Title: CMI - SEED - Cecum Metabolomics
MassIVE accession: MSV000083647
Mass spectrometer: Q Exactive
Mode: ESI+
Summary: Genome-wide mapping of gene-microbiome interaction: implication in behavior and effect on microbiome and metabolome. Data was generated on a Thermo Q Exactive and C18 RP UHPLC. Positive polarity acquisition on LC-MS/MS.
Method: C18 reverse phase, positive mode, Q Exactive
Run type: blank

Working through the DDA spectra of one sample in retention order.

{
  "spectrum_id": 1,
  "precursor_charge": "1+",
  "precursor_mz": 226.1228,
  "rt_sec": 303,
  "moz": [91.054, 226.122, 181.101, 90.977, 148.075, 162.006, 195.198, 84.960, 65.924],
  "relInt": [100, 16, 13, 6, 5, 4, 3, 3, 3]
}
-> Composition C15H16NO+; not identified further.
Assigned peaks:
- 91.054: C7H7+
- 148.075: C9H10NO+ (loss of C6H6)
- 181.101: C14H13+ (loss of CH3NO)
- 226.122: C15H16NO+ precursor

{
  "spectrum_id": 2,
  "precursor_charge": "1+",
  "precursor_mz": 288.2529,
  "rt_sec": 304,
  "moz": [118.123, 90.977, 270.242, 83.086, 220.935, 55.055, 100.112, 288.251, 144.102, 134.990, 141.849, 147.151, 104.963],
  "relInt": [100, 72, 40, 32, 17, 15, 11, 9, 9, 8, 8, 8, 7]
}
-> Likely formula C16H33NO3 ([M+H]+, ion C16H34NO3+). Class: Fatty Acyls.
Assigned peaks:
- 55.055: C4H7+
- 83.086: C6H11+
- 100.112: C6H14N+
- 118.123: C6H16NO+
- 144.102: C7H14NO2+
- 270.242: C16H32NO2+ (loss of H2O)
- 288.251: C16H34NO3+ precursor
Chance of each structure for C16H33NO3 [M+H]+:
- CCCCCCCC(O)CC(=O)NC(CO)CCCC (in silico) (0.07)
- CCCCCCCC(O)CC(=O)NCCCCCCO (in silico) (0.04)
- something else (0.89)

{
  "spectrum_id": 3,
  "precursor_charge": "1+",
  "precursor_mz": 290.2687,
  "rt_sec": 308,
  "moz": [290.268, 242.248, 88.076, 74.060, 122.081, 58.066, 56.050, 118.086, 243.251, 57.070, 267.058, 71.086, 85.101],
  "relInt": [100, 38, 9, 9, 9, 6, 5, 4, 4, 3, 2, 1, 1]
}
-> Likely formula C16H35NO3 ([M+H]+, ion C16H36NO3+). Class: Organonitrogen compounds.
Assigned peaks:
- 56.050: C3H6N+
- 57.070: C4H9+
- 58.066: C3H8N+
- 74.060: C3H8NO+
- 88.076: C4H10NO+
- 118.086: C5H12NO2+
- 122.081: C4H12NO3+
- 242.248: C15H32NO+ (loss of CH4O2)
- 290.268: C16H36NO3+ precursor
Chance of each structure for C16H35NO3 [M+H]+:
- N,N-bis(2-hydroxyethyl)dodecan-1-amine oxide, CCCCCCCCCCCC[N+]([O-])(CCO)CCO (0.49)
- something else (0.51)

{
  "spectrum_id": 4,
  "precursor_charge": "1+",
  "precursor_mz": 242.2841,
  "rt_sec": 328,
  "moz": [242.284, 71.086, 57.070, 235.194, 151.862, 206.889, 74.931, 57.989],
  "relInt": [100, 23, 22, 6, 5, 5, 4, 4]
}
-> Composition C16H36N+; not identified further. Class: Organonitrogen compounds.
Assigned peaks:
- 57.070: C4H9+
- 71.086: C5H11+
- 242.284: C16H36N+ precursor

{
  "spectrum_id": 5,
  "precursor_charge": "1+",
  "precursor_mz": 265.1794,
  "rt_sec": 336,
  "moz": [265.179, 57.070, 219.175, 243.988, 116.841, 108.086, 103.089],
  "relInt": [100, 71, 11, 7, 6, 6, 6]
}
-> Composition C16H25O3+; not identified further.
Assigned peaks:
- 57.070: C4H9+
- 219.175: C15H23O+ (loss of CH2O2)
- 265.179: C16H25O3+ precursor
Chance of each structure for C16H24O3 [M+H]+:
- Methyl 3,5-di-tert-butyl-4-hydroxybenzoate, COC(=O)c1cc(C(C)(C)C)c(O)c(C(C)(C)C)c1 (0.10)
- something else (0.90)
